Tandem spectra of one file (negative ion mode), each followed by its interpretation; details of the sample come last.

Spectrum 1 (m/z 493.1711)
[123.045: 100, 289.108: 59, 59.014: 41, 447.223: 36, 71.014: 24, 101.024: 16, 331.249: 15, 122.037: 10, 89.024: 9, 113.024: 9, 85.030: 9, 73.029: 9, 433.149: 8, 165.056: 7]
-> Likely formula C24H30O11 ([M-H]-, ion C24H29O11-). Energy setting: 27.5.
Fragment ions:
  59.014 = C2H3O2-
  71.014 = C3H3O2-
  73.029 = C3H5O2-
  85.030 = C4H5O2-
  89.024 = C3H5O3-
  101.024 = C4H5O3-
  113.024 = C5H5O3-
  122.037 = C7H6O2-•
  123.045 = C7H7O2-
  165.056 = C9H9O3-
  289.108 = C16H17O5-
  433.149 = C22H25O9- (loss of C2H4O2)

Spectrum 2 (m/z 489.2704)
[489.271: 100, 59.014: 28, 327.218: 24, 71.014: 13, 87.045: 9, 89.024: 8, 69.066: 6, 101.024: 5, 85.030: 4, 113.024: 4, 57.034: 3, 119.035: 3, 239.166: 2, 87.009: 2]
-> Likely formula C24H42O10 ([M-H]-, ion C24H41O10-). Class: Fatty Acyls. Energy setting: 27.5.
Chance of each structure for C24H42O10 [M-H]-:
  0.12 CCC=CCC(OC1OC(CO)C(O)C(O)C1O)C(O)C=CC(O)CCCCCCCC(=O)O (in silico)
  0.88 something else
Fragment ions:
  57.034 = C3H5O-
  59.014 = C2H3O2-
  71.014 = C3H3O2-
  85.030 = C4H5O2-
  87.009 = C3H3O3-
  87.045 = C4H7O2-
  89.024 = C3H5O3-
  101.024 = C4H5O3-
  113.024 = C5H5O3-
  119.035 = C4H7O4-
  239.166 = C14H23O3-
  327.218 = C18H31O5- (loss of C6H10O5)
  489.271 = precursor

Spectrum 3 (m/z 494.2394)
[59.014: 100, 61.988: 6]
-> Ion formula probably C25H36NO9-. Energy setting: 27.5.
Fragment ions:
  59.014 = C2H3O2-

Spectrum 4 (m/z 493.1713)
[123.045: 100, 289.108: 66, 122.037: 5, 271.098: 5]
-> Ion formula probably C24H29O11-. Energy setting: 27.5.
Fragment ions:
  123.045 = C7H7O2-
  271.098 = C16H15O4-
  289.108 = C16H17O5-

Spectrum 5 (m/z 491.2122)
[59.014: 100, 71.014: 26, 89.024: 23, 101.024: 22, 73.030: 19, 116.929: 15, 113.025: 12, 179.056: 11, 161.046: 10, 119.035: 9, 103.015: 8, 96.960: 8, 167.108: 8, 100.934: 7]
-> Likely formula C22H36O12 ([M-H]-, ion C22H35O12-). Energy setting: 27.5.
Fragment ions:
  59.014 = C2H3O2-
  71.014 = C3H3O2-
  73.030 = C3H5O2-
  89.024 = C3H5O3-
  101.024 = C4H5O3-
  113.025 = C5H5O3-
  119.035 = C4H7O4-
  161.046 = C6H9O5-
  167.108 = C10H15O2-
  179.056 = C6H11O6-

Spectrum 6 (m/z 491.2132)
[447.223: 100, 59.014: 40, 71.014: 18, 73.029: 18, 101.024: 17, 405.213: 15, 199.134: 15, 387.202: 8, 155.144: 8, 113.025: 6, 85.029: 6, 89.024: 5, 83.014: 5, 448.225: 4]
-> The ion is C22H35O12-. Energy setting: 27.5.
Fragment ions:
  59.014 = C2H3O2-
  71.014 = C3H3O2-
  73.029 = C3H5O2-
  83.014 = C4H3O2-
  85.029 = C4H5O2-
  89.024 = C3H5O3-
  101.024 = C4H5O3-
  113.025 = C5H5O3-
  155.144 = C10H19O-
  199.134 = C11H19O3-
  387.202 = C19H31O8- (loss of C3H4O4)
  405.213 = C19H33O9- (loss of C3H2O3)
  447.223 = C21H35O10- (loss of CO2)

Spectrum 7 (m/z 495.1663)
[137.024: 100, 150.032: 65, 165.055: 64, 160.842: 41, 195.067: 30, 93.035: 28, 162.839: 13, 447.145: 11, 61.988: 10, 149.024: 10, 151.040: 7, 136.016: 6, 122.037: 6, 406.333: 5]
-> The ion is best explained as C27H27O9-. Energy setting: 27.5.
Fragment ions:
  93.035 = C6H5O-
  137.024 = C7H5O3-
  149.024 = C8H5O3-
  150.032 = C8H6O3-•
  151.040 = C8H7O3-
  165.055 = C9H9O3-
  195.067 = C10H11O4-
  447.145 = C26H23O7- (loss of CH4O2)

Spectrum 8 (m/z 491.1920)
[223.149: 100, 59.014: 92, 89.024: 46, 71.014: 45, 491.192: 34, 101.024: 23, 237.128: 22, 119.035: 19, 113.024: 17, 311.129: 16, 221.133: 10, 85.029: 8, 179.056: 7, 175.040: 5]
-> Likely formula C25H32O10 ([M-H]-, ion C25H31O10-). Class: Prenol lipids. Energy setting: 27.5.
Fragment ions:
  59.014 = C2H3O2-
  71.014 = C3H3O2-
  85.029 = C4H5O2-
  89.024 = C3H5O3-
  101.024 = C4H5O3-
  113.024 = C5H5O3-
  119.035 = C4H7O4-
  175.040 = C10H7O3-
  179.056 = C6H11O6-
  221.133 = C17H17-
  223.149 = C17H19-
  237.128 = C17H17O-
  311.129 = C19H19O4- (loss of C6H12O6)
  491.192 = precursor

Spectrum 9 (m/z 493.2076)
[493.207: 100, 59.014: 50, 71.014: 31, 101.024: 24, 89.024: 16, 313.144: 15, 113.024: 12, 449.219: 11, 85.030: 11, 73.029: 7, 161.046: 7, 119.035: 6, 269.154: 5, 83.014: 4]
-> Likely formula C25H34O10 ([M-H]-, ion C25H33O10-). Energy setting: 27.5.
Fragment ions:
  59.014 = C2H3O2-
  71.014 = C3H3O2-
  73.029 = C3H5O2-
  83.014 = C4H3O2-
  85.030 = C4H5O2-
  89.024 = C3H5O3-
  101.024 = C4H5O3-
  113.024 = C5H5O3-
  119.035 = C4H7O4-
  161.046 = C6H9O5-
  313.144 = C19H21O4- (loss of C6H12O6)
  449.219 = C24H33O8- (loss of CO2)
  493.207 = precursor

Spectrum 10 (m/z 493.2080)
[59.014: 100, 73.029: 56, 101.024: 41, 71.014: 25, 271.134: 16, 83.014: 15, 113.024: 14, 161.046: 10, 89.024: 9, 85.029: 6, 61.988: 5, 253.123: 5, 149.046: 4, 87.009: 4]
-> Likely formula C25H34O10 ([M-H]-, ion C25H33O10-). Energy setting: 27.5.
Fragment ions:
  59.014 = C2H3O2-
  71.014 = C3H3O2-
  73.029 = C3H5O2-
  83.014 = C4H3O2-
  85.029 = C4H5O2-
  87.009 = C3H3O3-
  89.024 = C3H5O3-
  101.024 = C4H5O3-
  113.024 = C5H5O3-
  149.046 = C5H9O5-
  161.046 = C6H9O5-
  253.123 = C17H17O2-
  271.134 = C17H19O3-

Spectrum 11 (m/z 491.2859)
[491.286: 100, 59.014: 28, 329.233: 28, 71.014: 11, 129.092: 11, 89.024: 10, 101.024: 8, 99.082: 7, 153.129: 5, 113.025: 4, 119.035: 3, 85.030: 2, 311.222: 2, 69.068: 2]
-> Likely formula C24H44O10 ([M-H]-, ion C24H43O10-). Class: Fatty Acyls. Energy setting: 27.5.
Fragment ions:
  59.014 = C2H3O2-
  71.014 = C3H3O2-
  85.030 = C4H5O2-
  89.024 = C3H5O3-
  99.082 = C6H11O-
  101.024 = C4H5O3-
  113.025 = C5H5O3-
  119.035 = C4H7O4-
  129.092 = C7H13O2-
  153.129 = C10H17O-
  329.233 = C18H33O5- (loss of C6H10O5)
  491.286 = precursor

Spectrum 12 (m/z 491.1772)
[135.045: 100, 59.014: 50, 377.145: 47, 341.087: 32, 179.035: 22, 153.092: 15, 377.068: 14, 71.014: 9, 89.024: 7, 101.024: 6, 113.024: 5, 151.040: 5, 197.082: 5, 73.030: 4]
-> The ion is C21H31O13-. Energy setting: 27.5.
Fragment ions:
  59.014 = C2H3O2-
  71.014 = C3H3O2-
  73.030 = C3H5O2-
  89.024 = C3H5O3-
  101.024 = C4H5O3-
  113.024 = C5H5O3-
  135.045 = C8H7O2-
  151.040 = C8H7O3-
  153.092 = C9H13O2-
  179.035 = C9H7O4-
  197.082 = C10H13O4-
  341.087 = C15H17O9- (loss of C6H14O4)
  377.145 = C16H25O10- (loss of C5H6O3)

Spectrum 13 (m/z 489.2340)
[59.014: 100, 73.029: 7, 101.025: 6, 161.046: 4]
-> The ion is C23H37O11-. Energy setting: 27.5.
Fragment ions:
  59.014 = C2H3O2-
  73.029 = C3H5O2-
  101.025 = C4H5O3-
  161.046 = C6H9O5-

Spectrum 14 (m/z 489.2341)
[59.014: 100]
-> The ion is C23H37O11-. Energy setting: 27.5.
Fragment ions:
  59.014 = C2H3O2-

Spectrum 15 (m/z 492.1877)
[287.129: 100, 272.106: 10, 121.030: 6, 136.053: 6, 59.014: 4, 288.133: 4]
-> Best formula C24H31NO10 as [M-H]-; not identified further. Energy setting: 27.5.
Fragment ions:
  59.014 = C2H3O2-
  121.030 = C7H5O2-
  272.106 = C16H16O4-•
  287.129 = C17H19O4-

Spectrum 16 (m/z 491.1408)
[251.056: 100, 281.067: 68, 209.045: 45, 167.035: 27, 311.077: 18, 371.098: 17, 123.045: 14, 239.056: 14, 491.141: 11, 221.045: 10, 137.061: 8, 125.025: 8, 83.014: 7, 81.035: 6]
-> The ion is C20H27O14-. Class: Organooxygen compounds. Energy setting: 27.5.
Fragment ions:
  81.035 = C5H5O-
  83.014 = C4H3O2-
  123.045 = C7H7O2-
  125.025 = C6H5O3-
  137.061 = C8H9O2-
  167.035 = C8H7O4-
  209.045 = C10H9O5-
  221.045 = C11H9O5-
  239.056 = C11H11O6-
  251.056 = C12H11O6-
  281.067 = C13H13O7-
  311.077 = C14H15O8- (loss of C6H12O6)
  371.098 = C16H19O10- (loss of C4H8O4)
  491.141 = precursor

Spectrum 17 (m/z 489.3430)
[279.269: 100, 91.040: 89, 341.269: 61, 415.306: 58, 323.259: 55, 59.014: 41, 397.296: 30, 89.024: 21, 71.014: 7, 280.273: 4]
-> The ion is C26H49O8-. Class: Glycerolipids. Energy setting: 27.5.
Fragment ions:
  59.014 = C2H3O2-
  71.014 = C3H3O2-
  89.024 = C3H5O3-
  91.040 = C3H7O3-
  279.269 = C19H35O-
  323.259 = C20H35O3- (loss of C6H14O5)
  341.269 = C20H37O4- (loss of C6H12O4)
  397.296 = C23H41O5- (loss of C3H8O3)
  415.306 = C23H43O6- (loss of C3H6O2)

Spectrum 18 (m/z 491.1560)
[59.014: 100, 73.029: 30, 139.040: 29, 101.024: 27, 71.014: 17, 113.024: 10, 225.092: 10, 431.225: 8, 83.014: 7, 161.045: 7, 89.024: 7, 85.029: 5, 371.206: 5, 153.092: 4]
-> Level 4: C24H28O11 | [M-H]-. Energy setting: 27.5.
Fragment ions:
  59.014 = C2H3O2-
  71.014 = C3H3O2-
  73.029 = C3H5O2-
  83.014 = C4H3O2-
  85.029 = C4H5O2-
  89.024 = C3H5O3-
  101.024 = C4H5O3-
  113.024 = C5H5O3-
  139.040 = C7H7O3-
  153.092 = C9H13O2-
  161.045 = C6H9O5-
  225.092 = C15H13O2-

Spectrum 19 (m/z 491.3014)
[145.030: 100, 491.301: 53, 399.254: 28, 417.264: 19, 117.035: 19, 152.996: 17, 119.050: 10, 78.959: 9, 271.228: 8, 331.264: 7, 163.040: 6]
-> The ion is C28H43O7-. Class: Cinnamic acids and derivatives. Energy setting: 27.5.
Fragment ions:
  117.035 = C8H5O-
  119.050 = C8H7O-
  145.030 = C9H5O2-
  163.040 = C9H7O3-
  271.228 = C16H31O3-
  331.264 = C22H35O2- (loss of C6H8O5)
  399.254 = C25H35O4- (loss of C3H8O3)
  417.264 = C25H37O5- (loss of C3H6O2)
  491.301 = precursor

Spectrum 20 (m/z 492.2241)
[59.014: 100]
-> The ion is C25H34NO9-. Energy setting: 27.5.
Fragment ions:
  59.014 = C2H3O2-

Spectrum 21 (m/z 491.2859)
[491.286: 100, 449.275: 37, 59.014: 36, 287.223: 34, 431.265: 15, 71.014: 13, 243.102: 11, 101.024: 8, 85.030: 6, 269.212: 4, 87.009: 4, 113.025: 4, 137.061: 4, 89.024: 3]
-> The ion is C24H43O10-. Energy setting: 27.5.
Fragment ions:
  59.014 = C2H3O2-
  71.014 = C3H3O2-
  85.030 = C4H5O2-
  87.009 = C3H3O3-
  89.024 = C3H5O3-
  101.024 = C4H5O3-
  113.025 = C5H5O3-
  137.061 = C8H9O2-
  243.102 = C15H15O3-
  269.212 = C16H29O3-
  287.223 = C16H31O4-
  431.265 = C22H39O8- (loss of C2H4O2)
  449.275 = C22H41O9- (loss of C2H2O)
  491.286 = precursor

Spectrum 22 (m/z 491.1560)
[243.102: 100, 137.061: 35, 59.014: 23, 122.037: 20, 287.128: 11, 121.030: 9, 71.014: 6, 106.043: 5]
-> Likely formula C24H28O11 ([M-H]-, ion C24H27O11-). Class: Stilbenes. Energy setting: 27.5.
Fragment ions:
  59.014 = C2H3O2-
  71.014 = C3H3O2-
  121.030 = C7H5O2-
  122.037 = C7H6O2-•
  137.061 = C8H9O2-
  243.102 = C15H15O3-
  287.128 = C17H19O4-

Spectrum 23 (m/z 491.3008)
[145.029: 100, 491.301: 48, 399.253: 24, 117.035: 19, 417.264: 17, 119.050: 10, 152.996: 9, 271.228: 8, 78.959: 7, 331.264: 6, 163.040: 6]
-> The ion is C28H43O7-. Energy setting: 27.5.
Fragment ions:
  117.035 = C8H5O-
  119.050 = C8H7O-
  145.029 = C9H5O2-
  163.040 = C9H7O3-
  271.228 = C16H31O3-
  331.264 = C22H35O2- (loss of C6H8O5)
  399.253 = C25H35O4- (loss of C3H8O3)
  417.264 = C25H37O5- (loss of C3H6O2)
  491.301 = precursor

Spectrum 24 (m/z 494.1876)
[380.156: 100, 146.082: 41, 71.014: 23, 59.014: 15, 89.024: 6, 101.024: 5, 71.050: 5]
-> Level 4: C20H32NO13-. Energy setting: 27.5.
Fragment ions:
  59.014 = C2H3O2-
  71.014 = C3H3O2-
  71.050 = C4H7O-
  89.024 = C3H5O3-
  101.024 = C4H5O3-
  146.082 = C6H12NO3-
  380.156 = C15H26NO10- (loss of C5H6O3)

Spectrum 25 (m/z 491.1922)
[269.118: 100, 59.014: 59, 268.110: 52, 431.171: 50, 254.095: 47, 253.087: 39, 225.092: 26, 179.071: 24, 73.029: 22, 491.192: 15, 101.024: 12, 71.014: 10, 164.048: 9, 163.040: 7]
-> The ion is C25H31O10-. Energy setting: 27.5.
Fragment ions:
  59.014 = C2H3O2-
  71.014 = C3H3O2-
  73.029 = C3H5O2-
  101.024 = C4H5O3-
  163.040 = C9H7O3-
  179.071 = C10H11O3-
  225.092 = C15H13O2-
  253.087 = C16H13O3-
  254.095 = C16H14O3-•
  268.110 = C17H16O3-•
  269.118 = C17H17O3-
  431.171 = C23H27O8- (loss of C2H4O2)
  491.192 = precursor

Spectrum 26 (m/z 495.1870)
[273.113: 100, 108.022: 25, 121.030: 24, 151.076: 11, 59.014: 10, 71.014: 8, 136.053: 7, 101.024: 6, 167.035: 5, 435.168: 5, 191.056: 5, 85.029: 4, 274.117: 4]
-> Likely formula C22H28O9 ([M+CH3COO]-, ion C24H31O11-). Energy setting: 27.5.
Fragment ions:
  59.014 = C2H3O2-
  71.014 = C3H3O2-
  85.029 = C4H5O2-
  101.024 = C4H5O3-
  108.022 = C6H4O2-•
  121.030 = C7H5O2-
  151.076 = C9H11O2-
  167.035 = C8H7O4-
  191.056 = C7H11O6-
  273.113 = C16H17O4-

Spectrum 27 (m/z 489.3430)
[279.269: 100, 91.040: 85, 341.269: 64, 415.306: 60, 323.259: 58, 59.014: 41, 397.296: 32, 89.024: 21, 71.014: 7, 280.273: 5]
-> The ion is C26H49O8-. Class: Glycerolipids. Energy setting: 27.5.
Fragment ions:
  59.014 = C2H3O2-
  71.014 = C3H3O2-
  89.024 = C3H5O3-
  91.040 = C3H7O3-
  279.269 = C19H35O-
  323.259 = C20H35O3- (loss of C6H14O5)
  341.269 = C20H37O4- (loss of C6H12O4)
  397.296 = C23H41O5- (loss of C3H8O3)
  415.306 = C23H43O6- (loss of C3H6O2)

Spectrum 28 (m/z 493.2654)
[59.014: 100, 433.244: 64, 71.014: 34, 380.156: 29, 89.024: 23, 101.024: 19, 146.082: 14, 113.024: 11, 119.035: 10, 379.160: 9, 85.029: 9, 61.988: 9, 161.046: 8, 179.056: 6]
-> Level 3: related to the [M+HCOO]- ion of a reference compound, CC(C)CCC1(O)C(=O)C(C)(C)C(OC2OC(CO)C(O)C(O)C2O)C(C)(C)C1O, with +CH2 (+14.0157 Da). So [M+HCOO]- of C22H40O9. The scaffold is a hypothesis. Energy setting: 27.5.
Fragment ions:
  59.014 = C2H3O2-
  71.014 = C3H3O2-
  85.029 = C4H5O2-
  89.024 = C3H5O3-
  101.024 = C4H5O3-
  113.024 = C5H5O3-
  119.035 = C4H7O4-
  161.046 = C6H9O5-
  179.056 = C6H11O6-
  433.244 = C21H37O9- (loss of C2H4O2)

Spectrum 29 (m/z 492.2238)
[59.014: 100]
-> The ion is C25H34NO9-. Energy setting: 27.5.
Fragment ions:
  59.014 = C2H3O2-

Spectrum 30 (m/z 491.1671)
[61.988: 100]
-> Unassigned. Energy setting: 27.5.

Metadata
Study organism: Stemona japonica
Instrument: Q Exactive
Study: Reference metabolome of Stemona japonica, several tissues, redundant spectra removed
